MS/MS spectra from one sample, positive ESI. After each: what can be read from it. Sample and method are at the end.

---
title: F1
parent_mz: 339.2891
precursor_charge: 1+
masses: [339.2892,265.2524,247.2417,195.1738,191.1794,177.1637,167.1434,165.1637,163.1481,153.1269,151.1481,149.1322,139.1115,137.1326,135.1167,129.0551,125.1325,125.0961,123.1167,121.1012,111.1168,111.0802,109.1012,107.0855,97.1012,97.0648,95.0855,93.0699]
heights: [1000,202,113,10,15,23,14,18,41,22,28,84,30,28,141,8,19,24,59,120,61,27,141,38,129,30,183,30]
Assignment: Composition C21H39O3+; not identified further. Class: Glycerolipids. It comes off at 25.9 min.
Peaks:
339.2892 C21H39O3+ precursor
265.2524 C18H33O+ (C3H6O2 lost)
247.2417 C18H31+ (C3H8O3 lost)
195.1738 C13H23O+ (C8H16O2 lost)
191.1794 C14H23+ (C7H16O3 lost)
177.1637 C13H21+ (C8H18O3 lost)
167.1434 C11H19O+ (C10H20O2 lost)
165.1637 C12H21+ (C9H18O3 lost)
163.1481 C12H19+ (C9H20O3 lost)
153.1269 C10H17O+ (C11H22O2 lost)
151.1481 C11H19+ (C10H20O3 lost)
149.1322 C11H17+ (C10H22O3 lost)
139.1115 C9H15O+
137.1326 C10H17+
135.1167 C10H15+
129.0551 C6H9O3+
125.1325 C9H17+
125.0961 C8H13O+
123.1167 C9H15+
121.1012 C9H13+
111.1168 C8H15+
111.0802 C7H11O+
109.1012 C8H13+
107.0855 C8H11+
97.1012 C7H13+
97.0648 C6H9O+
95.0855 C7H11+
93.0699 C7H9+

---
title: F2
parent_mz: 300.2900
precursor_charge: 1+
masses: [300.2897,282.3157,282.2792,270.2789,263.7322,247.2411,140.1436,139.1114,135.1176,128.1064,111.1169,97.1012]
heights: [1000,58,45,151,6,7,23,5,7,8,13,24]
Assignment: Ion C18H38NO2+, likely [M+H]+ of C18H37NO2; structure open. It comes off at 26.0 min.
Peaks:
300.2897 C18H38NO2+ precursor
282.2792 C18H36NO+ (H2O lost)
270.2789 C17H36NO+ (CH2O lost)
247.2411 C18H31+ (2 H2O + NH3 lost)
140.1436 C9H18N+ (C9H20O2 lost)
135.1176 C10H15+ (C8H23NO2 lost)
128.1064 C7H14NO+ (C11H24O lost)
111.1169 C8H15+ (C10H23NO2 lost)
97.1012 C7H13+

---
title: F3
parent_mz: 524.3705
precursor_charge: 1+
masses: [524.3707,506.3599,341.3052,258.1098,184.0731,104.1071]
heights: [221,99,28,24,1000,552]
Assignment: [M+H]+ of LPC 18:0, C26H54NO7P (rule-based lipid annotation). Branching and the place of the chain on the backbone are not determined. It comes off at 26.6 min.
Peaks:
524.3707 C26H55NO7P+ precursor
506.3599 C26H53NO6P+ (H2O lost)
184.0731 C5H15NO4P+
104.1071 C5H14NO+

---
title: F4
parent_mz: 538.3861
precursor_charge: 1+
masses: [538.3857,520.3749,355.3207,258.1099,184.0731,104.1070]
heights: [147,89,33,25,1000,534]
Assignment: Lipid: LPC 19:0 (C27H56NO7P, [M+H]+). Branching and the place of the chain on the backbone are not determined. It comes off at 26.6 min.
Peaks:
538.3857 C27H57NO7P+ precursor
520.3749 C27H55NO6P+ (H2O lost)
184.0731 C5H15NO4P+
104.1070 C5H14NO+

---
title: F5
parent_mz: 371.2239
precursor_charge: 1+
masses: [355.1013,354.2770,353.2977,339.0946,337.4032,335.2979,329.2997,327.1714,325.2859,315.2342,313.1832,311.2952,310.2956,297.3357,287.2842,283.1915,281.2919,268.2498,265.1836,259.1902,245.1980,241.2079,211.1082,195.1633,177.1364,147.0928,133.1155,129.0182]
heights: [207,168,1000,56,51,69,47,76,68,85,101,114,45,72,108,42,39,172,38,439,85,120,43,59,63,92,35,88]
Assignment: Unknown. It comes off at 26.8 min.

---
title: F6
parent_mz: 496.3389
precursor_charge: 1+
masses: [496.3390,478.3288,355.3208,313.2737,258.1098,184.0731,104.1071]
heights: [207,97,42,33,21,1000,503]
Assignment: lysophosphatidylcholine; LPC 16:0; C24H50NO7P; [M+H]+. It comes off at 26.9 min.
Peaks:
496.3390 C24H51NO7P+ precursor
478.3288 C24H49NO6P+ (H2O lost)
355.3208 C22H43O3+ (C2H8NO4P lost)
184.0731 C5H15NO4P+
104.1071 C5H14NO+

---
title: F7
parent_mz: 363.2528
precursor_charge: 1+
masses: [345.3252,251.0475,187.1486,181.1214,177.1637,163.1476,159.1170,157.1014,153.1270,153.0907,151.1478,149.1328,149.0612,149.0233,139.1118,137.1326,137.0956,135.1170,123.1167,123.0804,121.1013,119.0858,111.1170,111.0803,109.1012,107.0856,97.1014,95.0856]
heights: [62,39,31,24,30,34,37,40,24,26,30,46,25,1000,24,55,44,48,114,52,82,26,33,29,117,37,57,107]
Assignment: Ion C22H35O4+, likely [M+H]+ of C22H34O4; structure open. Class: Benzene and substituted derivatives. It comes off at 27.4 min.
Peaks:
149.1328 C11H17+
149.0233 C8H5O3+
137.1326 C10H17+
137.0956 C9H13O+
135.1170 C10H15+
123.1167 C9H15+
123.0804 C8H11O+
121.1013 C9H13+
109.1012 C8H13+
97.1014 C7H13+
95.0856 C7H11+

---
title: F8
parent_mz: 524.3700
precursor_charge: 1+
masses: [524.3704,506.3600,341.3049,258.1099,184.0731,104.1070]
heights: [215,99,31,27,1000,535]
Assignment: [M+H]+ of LPC 18:0, C26H54NO7P (rule-based lipid annotation). The spectrum gives chain length, not branching or attachment site. It comes off at 27.6 min.
Peaks:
524.3704 C26H55NO7P+ precursor
506.3600 C26H53NO6P+ (H2O lost)
184.0731 C5H15NO4P+
104.1070 C5H14NO+

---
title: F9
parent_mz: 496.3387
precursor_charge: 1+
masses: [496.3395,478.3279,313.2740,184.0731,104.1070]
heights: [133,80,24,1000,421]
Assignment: lysophosphatidylcholine; LPC 16:0; C24H50NO7P; [M+H]+. The spectrum gives chain length, not branching or attachment site. It comes off at 28.0 min.
Peaks:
496.3395 C24H51NO7P+ precursor
478.3279 C24H49NO6P+ (H2O lost)
184.0731 C5H15NO4P+
104.1070 C5H14NO+

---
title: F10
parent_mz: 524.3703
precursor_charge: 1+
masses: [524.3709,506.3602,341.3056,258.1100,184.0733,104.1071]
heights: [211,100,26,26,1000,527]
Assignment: Level 3: LPC 18:0 | C26H54NO7P | [M+H]+. The spectrum gives chain length, not branching or attachment site. It comes off at 28.6 min.
Peaks:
524.3709 C26H55NO7P+ precursor
506.3602 C26H53NO6P+ (H2O lost)
184.0733 C5H15NO4P+
104.1071 C5H14NO+

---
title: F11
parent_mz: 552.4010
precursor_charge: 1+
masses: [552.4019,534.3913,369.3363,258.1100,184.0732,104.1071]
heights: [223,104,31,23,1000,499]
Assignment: Fragments are those of a lysophosphatidylcholine. Mass fits LPC 20:0, C28H58NO7P, as [M+H]+. It comes off at 28.7 min.
Peaks:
552.4019 C28H59NO7P+ precursor
534.3913 C28H57NO6P+ (H2O lost)
184.0732 C5H15NO4P+
104.1071 C5H14NO+

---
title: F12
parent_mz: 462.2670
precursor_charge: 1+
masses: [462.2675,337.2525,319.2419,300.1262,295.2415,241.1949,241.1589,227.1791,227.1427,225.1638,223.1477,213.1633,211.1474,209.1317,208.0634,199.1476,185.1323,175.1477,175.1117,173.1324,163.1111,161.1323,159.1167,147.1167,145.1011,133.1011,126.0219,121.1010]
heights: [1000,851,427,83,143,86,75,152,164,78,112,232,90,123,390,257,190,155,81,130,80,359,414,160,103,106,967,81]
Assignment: Level 3: related to the [M+H-2H2O]+ ion of Taurodeoxycholic acid, CC(CCC(=O)NCCS(=O)(=O)O)C1CCC2C3CCC4CC(O)CCC4(C)C3CC(O)C12C, with -H2 (-2.0157 Da). That gives C26H40NO4S+. The formula is firmer than the structure. It comes off at 28.9 min.
Peaks:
462.2675 C26H40NO4S+ precursor
337.2525 C24H33O+ (C2H7NO3S lost)
319.2419 C24H31+ (C2H9NO4S lost)
300.1262 C14H22NO4S+ (C12H18 lost)
241.1949 C18H25+
241.1589 C17H21O+
227.1791 C17H23+
227.1427 C16H19O+
225.1638 C17H21+
223.1477 C17H19+
213.1633 C16H21+
211.1474 C16H19+
209.1317 C16H17+
208.0634 C7H14NO4S+
199.1476 C15H19+
185.1323 C14H17+
175.1477 C13H19+
175.1117 C12H15O+
173.1324 C13H17+
163.1111 C11H15O+
161.1323 C12H17+
159.1167 C12H15+
147.1167 C11H15+
145.1011 C11H13+
133.1011 C10H13+
126.0219 C2H8NO3S+
121.1010 C9H13+

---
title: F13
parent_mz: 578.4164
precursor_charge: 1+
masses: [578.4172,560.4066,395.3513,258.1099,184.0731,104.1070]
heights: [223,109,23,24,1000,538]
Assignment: lysophosphatidylcholine; LPC 22:1; C30H60NO7P; [M+H]+. Double-bond position and branching are not determined. It comes off at 29.3 min.
Peaks:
578.4172 C30H61NO7P+ precursor
560.4066 C30H59NO6P+ (H2O lost)
184.0731 C5H15NO4P+
104.1070 C5H14NO+

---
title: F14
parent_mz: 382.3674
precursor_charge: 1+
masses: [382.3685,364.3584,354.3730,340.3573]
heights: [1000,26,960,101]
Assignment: Composition C24H48NO2+; not identified further. It comes off at 30.1 min.
Peaks:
382.3685 C24H48NO2+ precursor
354.3730 C23H48NO+ (CO lost)
340.3573 C22H46NO+ (C2H2O lost)

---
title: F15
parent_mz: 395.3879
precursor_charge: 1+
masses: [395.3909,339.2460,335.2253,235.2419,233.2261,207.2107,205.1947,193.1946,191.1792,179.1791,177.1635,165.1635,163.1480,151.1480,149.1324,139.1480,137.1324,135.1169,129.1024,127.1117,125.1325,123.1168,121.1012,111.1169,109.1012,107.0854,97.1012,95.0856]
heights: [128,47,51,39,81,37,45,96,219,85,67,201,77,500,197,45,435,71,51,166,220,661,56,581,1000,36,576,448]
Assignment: Ion C26H51O2+, likely [M+H]+ of C26H50O2; structure open. It comes off at 30.2 min.
Peaks:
395.3909 C26H51O2+ precursor
205.1947 C15H25+ (C11H26O2 lost)
193.1946 C14H25+
191.1792 C14H23+
179.1791 C13H23+
177.1635 C13H21+
165.1635 C12H21+
163.1480 C12H19+
151.1480 C11H19+
149.1324 C11H17+
139.1480 C10H19+
137.1324 C10H17+
135.1169 C10H15+
127.1117 C8H15O+
125.1325 C9H17+
123.1168 C9H15+
121.1012 C9H13+
111.1169 C8H15+
109.1012 C8H13+
97.1012 C7H13+
95.0856 C7H11+

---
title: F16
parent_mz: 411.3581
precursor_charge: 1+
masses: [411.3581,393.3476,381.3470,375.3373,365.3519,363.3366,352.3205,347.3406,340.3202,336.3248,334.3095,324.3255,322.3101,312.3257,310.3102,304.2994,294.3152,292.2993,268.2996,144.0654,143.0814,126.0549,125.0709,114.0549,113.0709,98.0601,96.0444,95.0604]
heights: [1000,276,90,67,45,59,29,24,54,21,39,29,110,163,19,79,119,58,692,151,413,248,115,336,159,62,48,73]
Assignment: Ion formula probably C24H47N2O3+. It comes off at 30.7 min.
Peaks:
411.3581 C24H47N2O3+ precursor
393.3476 C24H45N2O2+ (H2O lost)
381.3470 C23H45N2O2+ (CH2O lost)
375.3373 C24H43N2O+ (2 H2O lost)
365.3519 C23H45N2O+ (CH2O2 lost)
363.3366 C23H43N2O+ (CH4O2 lost)
352.3205 C22H42NO2+ (C2H5NO lost)
340.3202 C21H42NO2+ (C3H5NO lost)
334.3095 C22H40NO+ (C2H7NO2 lost)
324.3255 C21H42NO+ (C3H5NO2 lost)
322.3101 C21H40NO+ (C3H7NO2 lost)
312.3257 C20H42NO+ (C4H5NO2 lost)
304.2994 C21H38N+ (C3H9NO3 lost)
294.3152 C20H40N+ (C4H7NO3 lost)
292.2993 C20H38N+ (C4H9NO3 lost)
268.2996 C18H38N+ (C6H9NO3 lost)
144.0654 C6H10NO3+
143.0814 C6H11N2O2+
126.0549 C6H8NO2+
125.0709 C6H9N2O+
114.0549 C5H8NO2+
113.0709 C5H9N2O+
98.0601 C5H8NO+
96.0444 C5H6NO+
95.0604 C5H7N2+

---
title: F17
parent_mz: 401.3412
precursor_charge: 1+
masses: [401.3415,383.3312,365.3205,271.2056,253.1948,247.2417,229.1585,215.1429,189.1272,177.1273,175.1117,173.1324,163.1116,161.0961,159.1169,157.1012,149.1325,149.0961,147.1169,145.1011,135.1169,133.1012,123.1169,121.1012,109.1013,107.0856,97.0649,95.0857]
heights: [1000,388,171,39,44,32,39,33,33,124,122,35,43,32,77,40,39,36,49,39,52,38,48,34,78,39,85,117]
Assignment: Ion C27H45O2+, likely [M+H]+ of C27H44O2; structure open. Class: Steroids and steroid derivatives. It comes off at 30.7 min.
Structure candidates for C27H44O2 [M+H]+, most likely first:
7-Oxocholesterol, CC(C)CCCC(C)C1CCC2C3C(=O)C=C4CC(O)CCC4(C)C3CCC12C, p=0.30
CC(C)CCCC(C)C1CCC2C3CC(O)C4=CC(=O)CCC4(C)C3CCC12C, p=0.12
CC(C)CCCC(C)C1CCC2C3CC=C4CC(O)CC(=O)C4(C)C3CCC12C, p=0.08
CC(C)CCCC(C)C1CCC2C3C(=O)C=C4CCCC(O)C4(C)C3CCC12C, p=0.06
not listed, p=0.44
Peaks:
401.3415 C27H45O2+ precursor
383.3312 C27H43O+ (H2O lost)
365.3205 C27H41+ (2 H2O lost)
271.2056 C19H27O+ (C8H18O lost)
247.2417 C18H31+ (C9H14O2 lost)
229.1585 C16H21O+ (C11H24O lost)
215.1429 C15H19O+ (C12H26O lost)
189.1272 C13H17O+
177.1273 C12H17O+
175.1117 C12H15O+
173.1324 C13H17+
163.1116 C11H15O+
161.0961 C11H13O+
159.1169 C12H15+
157.1012 C12H13+
149.1325 C11H17+
149.0961 C10H13O+
147.1169 C11H15+
145.1011 C11H13+
135.1169 C10H15+
133.1012 C10H13+
123.1169 C9H15+
121.1012 C9H13+
109.1013 C8H13+
107.0856 C8H11+
97.0649 C6H9O+
95.0857 C7H11+

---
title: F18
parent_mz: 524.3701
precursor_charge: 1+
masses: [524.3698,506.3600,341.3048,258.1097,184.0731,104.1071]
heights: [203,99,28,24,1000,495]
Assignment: [M+H]+ of LPC 18:0, C26H54NO7P (rule-based lipid annotation). The spectrum gives chain length, not branching or attachment site. It comes off at 30.8 min.
Peaks:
524.3698 C26H55NO7P+ precursor
506.3600 C26H53NO6P+ (H2O lost)
184.0731 C5H15NO4P+
104.1071 C5H14NO+

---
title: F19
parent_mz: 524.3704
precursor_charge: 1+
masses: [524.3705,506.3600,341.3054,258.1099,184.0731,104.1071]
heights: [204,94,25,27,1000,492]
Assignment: lysophosphatidylcholine; LPC 18:0; C26H54NO7P; [M+H]+. The spectrum gives chain length, not branching or attachment site. It comes off at 31.9 min.
Peaks:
524.3705 C26H55NO7P+ precursor
506.3600 C26H53NO6P+ (H2O lost)
184.0731 C5H15NO4P+
104.1071 C5H14NO+

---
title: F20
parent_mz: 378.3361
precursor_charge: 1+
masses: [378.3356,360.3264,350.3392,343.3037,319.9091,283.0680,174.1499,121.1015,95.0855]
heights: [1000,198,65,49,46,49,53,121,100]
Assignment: Composition C24H44NO2+; not identified further. It comes off at 32.3 min.
Peaks:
378.3356 C24H44NO2+ precursor
360.3264 C24H42NO+ (H2O lost)
350.3392 C23H44NO+ (CO lost)
174.1499 C9H20NO2+
121.1015 C9H13+
95.0855 C7H11+

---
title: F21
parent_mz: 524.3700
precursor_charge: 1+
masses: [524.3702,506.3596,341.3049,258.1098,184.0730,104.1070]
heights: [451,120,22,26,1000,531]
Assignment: LPC 18:0, C26H54NO7P, [M+H]+; lysophosphatidylcholine by its class-specific fragments. The spectrum gives chain length, not branching or attachment site. It comes off at 32.9 min.
Peaks:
524.3702 C26H55NO7P+ precursor
506.3596 C26H53NO6P+ (H2O lost)
184.0730 C5H15NO4P+
104.1070 C5H14NO+

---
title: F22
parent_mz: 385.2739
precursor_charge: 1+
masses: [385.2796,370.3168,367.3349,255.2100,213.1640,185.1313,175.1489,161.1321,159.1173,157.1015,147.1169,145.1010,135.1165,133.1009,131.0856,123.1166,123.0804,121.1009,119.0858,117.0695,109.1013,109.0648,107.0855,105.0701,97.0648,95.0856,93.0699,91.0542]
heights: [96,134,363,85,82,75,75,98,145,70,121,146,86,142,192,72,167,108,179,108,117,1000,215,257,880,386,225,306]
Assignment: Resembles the [M+H]+ spectrum of testosterone acetate (CC(=O)OC1CCC2C3CCC4=CC(=O)CCC4(C)C3CCC12C, m/z 331.2268); the precursor differs by +C4H6. Likely C25H36O3, observed as [M+H]+. The link is tentative. It comes off at 35.1 min.
Peaks:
213.1640 C16H21+ (C9H16O3 lost)
185.1313 C14H17+
175.1489 C13H19+
161.1321 C12H17+
159.1173 C12H15+
157.1015 C12H13+
147.1169 C11H15+
145.1010 C11H13+
135.1165 C10H15+
133.1009 C10H13+
131.0856 C10H11+
123.1166 C9H15+
123.0804 C8H11O+
121.1009 C9H13+
119.0858 C9H11+
117.0695 C9H9+
109.1013 C8H13+
109.0648 C7H9O+
107.0855 C8H11+
105.0701 C8H9+
97.0648 C6H9O+
95.0856 C7H11+
93.0699 C7H9+
91.0542 C7H7+

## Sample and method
Sample origin: Mus musculus; MERS coronavirus
Instrument: LTQ Orbitrap Velos
Study design: Lipidomics of lungs from hDPP4 transgenic mice infected with mouse-adapted icMERS-CoV at two doses, compared with mock-infected controls, sampled on days 2, 4 and 7. The study is part of a multi-omics compendium of host responses to viral infection.
Run details: material: lung; method: lipidomics LC-MS/MS positive mode, LTQ Orbitrap Velos, HSS T3; time: day 4; dose: 5x10^6 pfu; treatment: icMERS-CoV MA1 infection, 5x10^6 pfu; strain: C57BL/6J-hDPP4
Study: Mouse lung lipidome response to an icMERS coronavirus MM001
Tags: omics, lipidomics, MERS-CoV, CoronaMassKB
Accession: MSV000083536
